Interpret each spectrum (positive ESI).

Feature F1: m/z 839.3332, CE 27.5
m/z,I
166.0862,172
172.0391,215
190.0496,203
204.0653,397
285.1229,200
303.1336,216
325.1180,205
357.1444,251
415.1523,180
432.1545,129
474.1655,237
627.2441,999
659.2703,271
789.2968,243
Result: Ion C41H51N4O15+, likely [M+H]+ of C41H50N4O15; structure open.
Structure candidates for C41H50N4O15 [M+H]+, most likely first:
- Ep-PxB-2, COC(=O)C1C(=O)c2c([nH]c(Cc3[nH]c(C=O)c(C)c3CCOC3OC(CO)C(O)C(O)C3O)c2C)C1c1[nH]c(C=C2NC(=O)C(C(O)CO)=C2C)c(C)c1CCC(=O)O 0.25
- none of these 0.75
Assigned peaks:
- 166.0862: C9H12NO2+
- 172.0391: C10H6NO2+
- 190.0496: C10H8NO3+
- 204.0653: C11H10NO3+
- 285.1229: C16H17N2O3+
- 303.1336: C16H19N2O4+
- 325.1180: C18H17N2O4+
- 357.1444: C19H21N2O5+
- 415.1523: C24H21N3O4+•
- 432.1545: C24H22N3O5+
- 474.1655: C26H24N3O6+
- 789.2968: C40H45N4O13+ loss of CH6O2

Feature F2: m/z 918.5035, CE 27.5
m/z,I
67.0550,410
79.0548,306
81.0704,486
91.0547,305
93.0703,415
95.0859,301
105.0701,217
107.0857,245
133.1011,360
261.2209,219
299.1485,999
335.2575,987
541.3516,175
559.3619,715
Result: Ion C45H76NO18+, likely [M+NH4]+ of C45H72O18; structure open.
Assigned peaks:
- 67.0550: C5H7+
- 79.0548: C6H7+
- 81.0704: C6H9+
- 91.0547: C7H7+
- 93.0703: C7H9+
- 95.0859: C7H11+
- 105.0701: C8H9+
- 107.0857: C8H11+
- 133.1011: C10H13+
- 261.2209: C18H29O+
- 299.1485: C15H23O6+
- 335.2575: C21H35O3+
- 541.3516: C33H49O6+
- 559.3619: C33H51O7+

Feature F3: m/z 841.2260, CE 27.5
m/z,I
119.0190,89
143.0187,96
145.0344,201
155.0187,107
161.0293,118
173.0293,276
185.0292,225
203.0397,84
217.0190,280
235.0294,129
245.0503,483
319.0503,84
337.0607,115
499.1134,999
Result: Not annotated.

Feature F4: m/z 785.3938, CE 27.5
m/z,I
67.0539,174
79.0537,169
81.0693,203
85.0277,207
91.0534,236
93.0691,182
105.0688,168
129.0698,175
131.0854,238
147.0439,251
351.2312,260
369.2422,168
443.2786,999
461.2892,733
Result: Ion formula C39H61O16+; adduct and structure open.
Assigned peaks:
- 67.0539: C5H7+
- 79.0537: C6H7+
- 81.0693: C6H9+
- 85.0277: C4H5O2+
- 91.0534: C7H7+
- 93.0691: C7H9+
- 129.0698: C10H9+
- 131.0854: C10H11+
- 147.0439: C9H7O2+
- 351.2312: C24H31O2+
- 369.2422: C24H33O3+
- 443.2786: C27H39O5+
- 461.2892: C27H41O6+

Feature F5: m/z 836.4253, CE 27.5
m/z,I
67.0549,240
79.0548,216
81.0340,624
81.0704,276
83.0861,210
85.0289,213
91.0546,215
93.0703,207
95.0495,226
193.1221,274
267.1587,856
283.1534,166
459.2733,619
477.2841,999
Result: Ion C39H66NO18+, likely [M+NH4]+ of C39H62O18; structure open.
Assigned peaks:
- 67.0549: C5H7+
- 79.0548: C6H7+
- 81.0340: C5H5O+
- 81.0704: C6H9+
- 83.0861: C6H11+
- 85.0289: C4H5O2+
- 91.0546: C7H7+
- 93.0703: C7H9+
- 95.0495: C6H7O+
- 193.1221: C12H17O2+
- 267.1587: C15H23O4+
- 283.1534: C15H23O5+
- 459.2733: C27H39O6+
- 477.2841: C27H41O7+

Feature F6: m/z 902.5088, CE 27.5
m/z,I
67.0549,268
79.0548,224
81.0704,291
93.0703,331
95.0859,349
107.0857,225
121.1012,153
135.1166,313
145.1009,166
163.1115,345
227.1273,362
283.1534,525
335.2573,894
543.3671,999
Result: Ion C45H76NO17+, likely [M+NH4]+ of C45H72O17; structure open.
Assigned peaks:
- 67.0549: C5H7+
- 79.0548: C6H7+
- 81.0704: C6H9+
- 93.0703: C7H9+
- 95.0859: C7H11+
- 107.0857: C8H11+
- 121.1012: C9H13+
- 135.1166: C10H15+
- 145.1009: C11H13+
- 163.1115: C11H15O+
- 227.1273: C12H19O4+
- 283.1534: C15H23O5+
- 335.2573: C21H35O3+
- 543.3671: C33H51O6+

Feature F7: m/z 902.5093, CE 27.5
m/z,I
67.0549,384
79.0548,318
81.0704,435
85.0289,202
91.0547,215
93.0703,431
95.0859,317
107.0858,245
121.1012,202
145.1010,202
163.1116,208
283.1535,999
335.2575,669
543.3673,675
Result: Ion C45H76NO17+, likely [M+NH4]+ of C45H72O17; structure open.
Assigned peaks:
- 67.0549: C5H7+
- 79.0548: C6H7+
- 81.0704: C6H9+
- 85.0289: C4H5O2+
- 91.0547: C7H7+
- 93.0703: C7H9+
- 95.0859: C7H11+
- 107.0858: C8H11+
- 121.1012: C9H13+
- 145.1010: C11H13+
- 163.1116: C11H15O+
- 283.1535: C15H23O5+
- 335.2575: C21H35O3+
- 543.3673: C33H51O6+

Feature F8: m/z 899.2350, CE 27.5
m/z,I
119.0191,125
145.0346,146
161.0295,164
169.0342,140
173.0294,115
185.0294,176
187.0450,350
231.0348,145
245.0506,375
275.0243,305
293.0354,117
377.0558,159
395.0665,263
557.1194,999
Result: Not annotated.

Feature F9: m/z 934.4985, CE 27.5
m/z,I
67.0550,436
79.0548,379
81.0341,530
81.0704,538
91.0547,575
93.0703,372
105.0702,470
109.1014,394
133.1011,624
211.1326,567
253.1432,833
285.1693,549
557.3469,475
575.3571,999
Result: Ion C45H76NO19+, likely [M+NH4]+ of C45H72O19; structure open.
Assigned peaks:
- 67.0550: C5H7+
- 79.0548: C6H7+
- 81.0341: C5H5O+
- 81.0704: C6H9+
- 91.0547: C7H7+
- 93.0703: C7H9+
- 105.0702: C8H9+
- 109.1014: C8H13+
- 133.1011: C10H13+
- 211.1326: C12H19O3+
- 253.1432: C14H21O4+
- 285.1693: C15H25O5+
- 557.3469: C33H49O7+
- 575.3571: C33H51O8+

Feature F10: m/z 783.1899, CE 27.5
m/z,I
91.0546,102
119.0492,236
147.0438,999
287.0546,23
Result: Not annotated.

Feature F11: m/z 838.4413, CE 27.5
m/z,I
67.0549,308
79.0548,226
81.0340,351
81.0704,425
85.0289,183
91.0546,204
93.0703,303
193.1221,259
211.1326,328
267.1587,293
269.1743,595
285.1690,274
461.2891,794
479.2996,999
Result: Ion C39H68NO18+, likely [M+NH4]+ of C39H64O18; structure open.
Assigned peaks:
- 67.0549: C5H7+
- 79.0548: C6H7+
- 81.0340: C5H5O+
- 81.0704: C6H9+
- 85.0289: C4H5O2+
- 91.0546: C7H7+
- 93.0703: C7H9+
- 193.1221: C12H17O2+
- 211.1326: C12H19O3+
- 267.1587: C15H23O4+
- 269.1743: C15H25O4+
- 285.1690: C15H25O5+
- 461.2891: C27H41O6+
- 479.2996: C27H43O7+

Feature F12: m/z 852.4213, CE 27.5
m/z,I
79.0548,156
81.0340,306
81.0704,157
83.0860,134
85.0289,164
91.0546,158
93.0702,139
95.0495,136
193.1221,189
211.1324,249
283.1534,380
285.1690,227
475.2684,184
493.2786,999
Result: Ion C39H66NO19+, likely [M+NH4]+ of C39H62O19; structure open.
Assigned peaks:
- 79.0548: C6H7+
- 81.0340: C5H5O+
- 81.0704: C6H9+
- 83.0860: C6H11+
- 85.0289: C4H5O2+
- 91.0546: C7H7+
- 93.0702: C7H9+
- 95.0495: C6H7O+
- 193.1221: C12H17O2+
- 211.1324: C12H19O3+
- 283.1534: C15H23O5+
- 285.1690: C15H25O5+
- 475.2684: C27H39O7+
- 493.2786: C27H41O8+

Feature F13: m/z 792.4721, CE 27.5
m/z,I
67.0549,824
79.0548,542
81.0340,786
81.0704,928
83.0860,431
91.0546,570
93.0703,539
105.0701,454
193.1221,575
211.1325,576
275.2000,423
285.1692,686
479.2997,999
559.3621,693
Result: Ion C39H70NO15+, likely [M+NH4]+ of C39H66O15; structure open.
Assigned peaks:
- 67.0549: C5H7+
- 79.0548: C6H7+
- 81.0340: C5H5O+
- 81.0704: C6H9+
- 83.0860: C6H11+
- 91.0546: C7H7+
- 93.0703: C7H9+
- 105.0701: C8H9+
- 193.1221: C12H17O2+
- 211.1325: C12H19O3+
- 275.2000: C18H27O2+
- 285.1692: C15H25O5+
- 479.2997: C27H43O7+

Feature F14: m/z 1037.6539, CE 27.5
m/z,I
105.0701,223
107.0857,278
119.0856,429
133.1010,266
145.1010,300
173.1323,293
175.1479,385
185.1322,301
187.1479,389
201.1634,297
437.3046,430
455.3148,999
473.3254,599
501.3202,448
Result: Ion formula C60H93O14+; adduct and structure open.
Assigned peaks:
- 105.0701: C8H9+
- 107.0857: C8H11+
- 119.0856: C9H11+
- 133.1010: C10H13+
- 145.1010: C11H13+
- 173.1323: C13H17+
- 175.1479: C13H19+
- 185.1322: C14H17+
- 187.1479: C14H19+
- 201.1634: C15H21+
- 437.3046: C29H41O3+
- 455.3148: C29H43O4+
- 473.3254: C29H45O5+
- 501.3202: C30H45O6+

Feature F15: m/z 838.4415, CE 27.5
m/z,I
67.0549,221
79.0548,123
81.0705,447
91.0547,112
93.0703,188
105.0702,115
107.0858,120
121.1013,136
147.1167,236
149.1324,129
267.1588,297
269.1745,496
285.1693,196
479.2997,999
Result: Ion C39H68NO18+, likely [M+NH4]+ of C39H64O18; structure open.
Assigned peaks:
- 67.0549: C5H7+
- 79.0548: C6H7+
- 81.0705: C6H9+
- 91.0547: C7H7+
- 93.0703: C7H9+
- 105.0702: C8H9+
- 107.0858: C8H11+
- 121.1013: C9H13+
- 147.1167: C11H15+
- 149.1324: C11H17+
- 267.1588: C15H23O4+
- 269.1745: C15H25O4+
- 285.1693: C15H25O5+
- 479.2997: C27H43O7+

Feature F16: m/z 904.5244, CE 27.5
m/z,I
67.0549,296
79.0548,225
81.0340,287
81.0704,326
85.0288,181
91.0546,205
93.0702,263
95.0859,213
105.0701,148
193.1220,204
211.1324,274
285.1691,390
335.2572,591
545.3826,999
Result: Ion C45H78NO17+, likely [M+NH4]+ of C45H74O17; structure open.
Assigned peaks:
- 67.0549: C5H7+
- 79.0548: C6H7+
- 81.0340: C5H5O+
- 81.0704: C6H9+
- 85.0288: C4H5O2+
- 91.0546: C7H7+
- 93.0702: C7H9+
- 95.0859: C7H11+
- 105.0701: C8H9+
- 193.1220: C12H17O2+
- 211.1324: C12H19O3+
- 285.1691: C15H25O5+
- 335.2572: C21H35O3+
- 545.3826: C33H53O6+

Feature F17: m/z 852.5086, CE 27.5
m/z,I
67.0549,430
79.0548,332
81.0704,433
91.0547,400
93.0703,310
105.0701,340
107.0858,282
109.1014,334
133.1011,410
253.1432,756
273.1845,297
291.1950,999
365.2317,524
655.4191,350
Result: Ion C45H74NO14+, likely [M+NH4]+ of C45H70O14; structure open.
Assigned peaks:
- 67.0549: C5H7+
- 79.0548: C6H7+
- 81.0704: C6H9+
- 91.0547: C7H7+
- 93.0703: C7H9+
- 105.0701: C8H9+
- 107.0858: C8H11+
- 109.1014: C8H13+
- 133.1011: C10H13+
- 253.1432: C14H21O4+
- 273.1845: C18H25O2+
- 291.1950: C18H27O3+
- 365.2317: C21H33O5+
- 655.4191: C39H59O8+ loss of C6H15NO6

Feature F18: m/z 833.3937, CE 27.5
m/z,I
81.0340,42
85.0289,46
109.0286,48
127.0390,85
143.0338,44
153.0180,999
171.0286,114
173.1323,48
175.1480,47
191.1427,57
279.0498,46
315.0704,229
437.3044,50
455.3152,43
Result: Ion C43H61O16+, likely [M+H]+ of C43H60O16; structure open.
Structure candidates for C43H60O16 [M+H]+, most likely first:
- CC1(C)CCC2(C(=O)O)CCC3(C)C(=CCC4C5(C)CC(O)C(OC6OC(COC(=O)c7cc(O)c(O)c(O)c7)C(O)C(O)C6O)C(C)(C(=O)O)C5CCC43C)C2C1O 0.17
- CC1(C)CCC2(C(=O)OC3OC(COC(=O)c4cc(O)c(O)c(O)c4)C(O)C(O)C3O)CCC3(C)C(=CCC4C5(C)CC(O)C(O)C(C)(C(=O)O)C5CCC43C)C2C1O (in silico) 0.04
- none of these 0.79
Assigned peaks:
- 81.0340: C5H5O+
- 85.0289: C4H5O2+
- 109.0286: C6H5O2+
- 127.0390: C6H7O3+
- 143.0338: C6H7O4+
- 153.0180: C7H5O4+
- 171.0286: C7H7O5+
- 173.1323: C13H17+
- 175.1480: C13H19+
- 191.1427: C13H19O+
- 279.0498: C13H11O7+
- 315.0704: C13H15O9+
- 437.3044: C29H41O3+
- 455.3152: C29H43O4+

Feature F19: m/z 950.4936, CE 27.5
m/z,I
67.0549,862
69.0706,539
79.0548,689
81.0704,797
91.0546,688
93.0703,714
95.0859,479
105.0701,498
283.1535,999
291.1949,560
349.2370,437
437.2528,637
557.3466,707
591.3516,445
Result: Ion C45H76NO20+, likely [M+NH4]+ of C45H72O20; structure open.
Assigned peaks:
- 67.0549: C5H7+
- 69.0706: C5H9+
- 79.0548: C6H7+
- 81.0704: C6H9+
- 91.0546: C7H7+
- 93.0703: C7H9+
- 95.0859: C7H11+
- 105.0701: C8H9+
- 283.1535: C15H23O5+
- 291.1949: C18H27O3+
- 349.2370: C21H33O4+
- 437.2528: C24H37O7+
- 557.3466: C33H49O7+
- 591.3516: C33H51O9+

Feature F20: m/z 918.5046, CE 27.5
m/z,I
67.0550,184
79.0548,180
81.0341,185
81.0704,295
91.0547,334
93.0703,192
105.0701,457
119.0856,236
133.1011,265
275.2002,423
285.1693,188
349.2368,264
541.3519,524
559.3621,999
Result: Ion C45H76NO18+, likely [M+NH4]+ of C45H72O18; structure open.
Assigned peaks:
- 67.0550: C5H7+
- 79.0548: C6H7+
- 81.0341: C5H5O+
- 81.0704: C6H9+
- 91.0547: C7H7+
- 93.0703: C7H9+
- 105.0701: C8H9+
- 119.0856: C9H11+
- 133.1011: C10H13+
- 275.2002: C18H27O2+
- 285.1693: C15H25O5+
- 349.2368: C21H33O4+
- 541.3519: C33H49O6+
- 559.3621: C33H51O7+

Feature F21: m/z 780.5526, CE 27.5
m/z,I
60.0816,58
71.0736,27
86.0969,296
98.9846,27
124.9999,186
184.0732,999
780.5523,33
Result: phosphatidylcholine; PC 36:5; C44H78NO8P; [M+H]+.
Assigned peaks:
- 60.0816: C3H10N+
- 86.0969: C5H12N+
- 124.9999: C2H6O4P+
- 184.0732: C5H15NO4P+
- 780.5523: precursor

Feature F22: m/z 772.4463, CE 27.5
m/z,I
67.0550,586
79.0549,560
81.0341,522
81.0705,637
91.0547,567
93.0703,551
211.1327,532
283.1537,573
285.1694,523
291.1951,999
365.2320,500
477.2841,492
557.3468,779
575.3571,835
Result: Ion C39H66NO14+, likely [M+NH4]+ of C39H62O14; structure open.
Assigned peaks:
- 67.0550: C5H7+
- 79.0549: C6H7+
- 81.0341: C5H5O+
- 81.0705: C6H9+
- 91.0547: C7H7+
- 93.0703: C7H9+
- 211.1327: C12H19O3+
- 283.1537: C15H23O5+
- 285.1694: C15H25O5+
- 291.1951: C18H27O3+
- 365.2320: C21H33O5+
- 477.2841: C27H41O7+
- 575.3571: C33H51O8+ loss of C6H15NO6

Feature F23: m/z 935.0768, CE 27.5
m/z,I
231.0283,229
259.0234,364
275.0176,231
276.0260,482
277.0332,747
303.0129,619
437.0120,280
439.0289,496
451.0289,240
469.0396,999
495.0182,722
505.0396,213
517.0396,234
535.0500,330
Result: Ion C41H27O26+, likely [M+H]+ of C41H26O26; structure open. Class: Tannins.
Structure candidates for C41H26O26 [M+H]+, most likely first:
- Castalagin, O=C1OCC2OC(=O)c3cc(O)c(O)c(O)c3-c3c(O)c(O)c(O)c4c3C(=O)OC(C2OC(=O)c2cc(O)c(O)c(O)c2-c2c1cc(O)c(O)c2O)C1OC(=O)c2c-4c(O)c(O)c(O)c2C1O 0.48
- O=C1OCC2OC(=O)c3cc(O)c(O)c(O)c3-c3c(O)c(O)c(O)c4c3C(=O)OC(C2OC(=O)c2cc(O)c(O)c(O)c2-c2cc1c(O)c(O)c2O)C1OC(=O)c2c-4c(O)c(O)c(O)c2C1O 0.06
- O=C1OC2C(COC(=O)c3cc(O)c(O)c(O)c3-c3cc1c(O)c(O)c3O)OC(=O)c1cc(O)c(O)c(O)c1-c1c(O)c(O)c(O)c3c1C(=O)OC2C1OC(=O)c2c-3c(O)c(O)c(O)c2C1O 0.04
- none of these 0.42
Assigned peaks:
- 231.0283: C12H7O5+
- 259.0234: C13H7O6+
- 276.0260: C13H8O7+•
- 439.0289: C21H11O11+
- 469.0396: C22H13O12+
- 505.0396: C25H13O12+
- 535.0500: C26H15O13+

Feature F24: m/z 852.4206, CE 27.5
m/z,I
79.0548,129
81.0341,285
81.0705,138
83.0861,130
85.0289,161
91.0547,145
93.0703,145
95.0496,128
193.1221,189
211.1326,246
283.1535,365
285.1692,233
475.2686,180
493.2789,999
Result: Ion C39H66NO19+, likely [M+NH4]+ of C39H62O19; structure open.
Assigned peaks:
- 79.0548: C6H7+
- 81.0341: C5H5O+
- 81.0705: C6H9+
- 83.0861: C6H11+
- 85.0289: C4H5O2+
- 91.0547: C7H7+
- 93.0703: C7H9+
- 95.0496: C6H7O+
- 193.1221: C12H17O2+
- 211.1326: C12H19O3+
- 283.1535: C15H23O5+
- 285.1692: C15H25O5+
- 475.2686: C27H39O7+
- 493.2789: C27H41O8+

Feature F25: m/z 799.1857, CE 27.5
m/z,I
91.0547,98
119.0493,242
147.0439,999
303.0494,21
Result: No annotation.

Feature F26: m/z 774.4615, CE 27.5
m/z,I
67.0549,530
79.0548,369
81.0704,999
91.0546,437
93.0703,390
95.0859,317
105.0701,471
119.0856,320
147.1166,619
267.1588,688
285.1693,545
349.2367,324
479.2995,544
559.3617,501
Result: Ion C39H68NO14+, likely [M+NH4]+ of C39H64O14; structure open.
Assigned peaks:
- 67.0549: C5H7+
- 79.0548: C6H7+
- 81.0704: C6H9+
- 91.0546: C7H7+
- 93.0703: C7H9+
- 95.0859: C7H11+
- 105.0701: C8H9+
- 119.0856: C9H11+
- 147.1166: C11H15+
- 267.1588: C15H23O4+
- 285.1693: C15H25O5+
- 349.2367: C21H33O4+
- 479.2995: C27H43O7+

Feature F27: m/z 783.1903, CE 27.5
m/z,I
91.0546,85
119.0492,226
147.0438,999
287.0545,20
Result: Unknown.

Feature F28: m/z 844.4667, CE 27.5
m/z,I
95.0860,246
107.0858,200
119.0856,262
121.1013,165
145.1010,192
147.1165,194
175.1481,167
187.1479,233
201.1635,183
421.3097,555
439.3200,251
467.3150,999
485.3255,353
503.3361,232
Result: C42H66O16, [M+NH4]+, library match (level 2). SMILES C1=C2C3C(C(=O)OC4OC(COC5OC(CO)C(O)C(O)C5O)C(O)C(O)C4O)(CCC(C)C3(C)O)CCC2(C)C2(C)CCC3C(C)(CCC(O)C3(C)C(=O)O)C2C1 The spectrum does not separate it from 6-O-Hexopyranosyl-1-O-(3,19,23-trihydroxy-23,28-dioxoolean-12-en-28-yl)hexopyranose (CC1(C)CCC2(C(=O)OC3OC(COC4OC(CO)C(O)C(O)C4O)C(O)C(O)C3O)CCC3(C)C(=CCC4C5(C)CCC(O)C(C)(C(=O)O)C5CCC43C)C2C1O).
Assigned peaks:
- 95.0860: C7H11+
- 107.0858: C8H11+
- 119.0856: C9H11+
- 121.1013: C9H13+
- 145.1010: C11H13+
- 147.1165: C11H15+
- 175.1481: C13H19+
- 187.1479: C14H19+
- 201.1635: C15H21+
- 421.3097: C29H41O2+
- 439.3200: C29H43O3+
- 467.3150: C30H43O4+
- 485.3255: C30H45O5+
- 503.3361: C30H47O6+

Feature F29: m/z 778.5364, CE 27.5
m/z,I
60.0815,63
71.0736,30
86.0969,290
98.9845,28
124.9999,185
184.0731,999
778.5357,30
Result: phosphatidylcholine; PC 36:6; C44H76NO8P; [M+H]+.
Assigned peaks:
- 60.0815: C3H10N+
- 86.0969: C5H12N+
- 124.9999: C2H6O4P+
- 184.0731: C5H15NO4P+
- 778.5357: precursor

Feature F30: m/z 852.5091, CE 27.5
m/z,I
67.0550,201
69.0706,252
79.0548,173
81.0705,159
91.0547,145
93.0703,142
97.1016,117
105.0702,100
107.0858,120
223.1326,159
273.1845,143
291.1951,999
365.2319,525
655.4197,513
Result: Ion C45H74NO14+, likely [M+NH4]+ of C45H70O14; structure open.
Assigned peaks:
- 67.0550: C5H7+
- 69.0706: C5H9+
- 79.0548: C6H7+
- 81.0705: C6H9+
- 91.0547: C7H7+
- 93.0703: C7H9+
- 97.1016: C7H13+
- 105.0702: C8H9+
- 107.0858: C8H11+
- 223.1326: C13H19O3+
- 273.1845: C18H25O2+
- 291.1951: C18H27O3+
- 365.2319: C21H33O5+
- 655.4197: C39H59O8+ loss of C6H15NO6

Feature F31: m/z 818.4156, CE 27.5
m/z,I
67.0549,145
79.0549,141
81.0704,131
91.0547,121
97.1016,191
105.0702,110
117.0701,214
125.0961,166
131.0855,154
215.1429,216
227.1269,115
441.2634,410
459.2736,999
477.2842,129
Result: Ion C39H64NO17+, likely [M+NH4]+ of C39H60O17; structure open.
Assigned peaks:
- 67.0549: C5H7+
- 79.0549: C6H7+
- 81.0704: C6H9+
- 91.0547: C7H7+
- 97.1016: C7H13+
- 105.0702: C8H9+
- 117.0701: C9H9+
- 125.0961: C8H13O+
- 131.0855: C10H11+
- 215.1429: C15H19O+
- 441.2634: C27H37O5+
- 459.2736: C27H39O6+
- 477.2842: C27H41O7+

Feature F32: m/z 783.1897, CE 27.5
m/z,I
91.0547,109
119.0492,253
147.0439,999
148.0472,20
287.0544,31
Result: No confident match or formula.

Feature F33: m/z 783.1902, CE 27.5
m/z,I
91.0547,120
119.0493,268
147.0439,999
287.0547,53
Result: No confident match or formula.

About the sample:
Species named by the depositors: Quercus aliena var. acutiserrata
Mass spectrometer: Q Exactive
Dataset: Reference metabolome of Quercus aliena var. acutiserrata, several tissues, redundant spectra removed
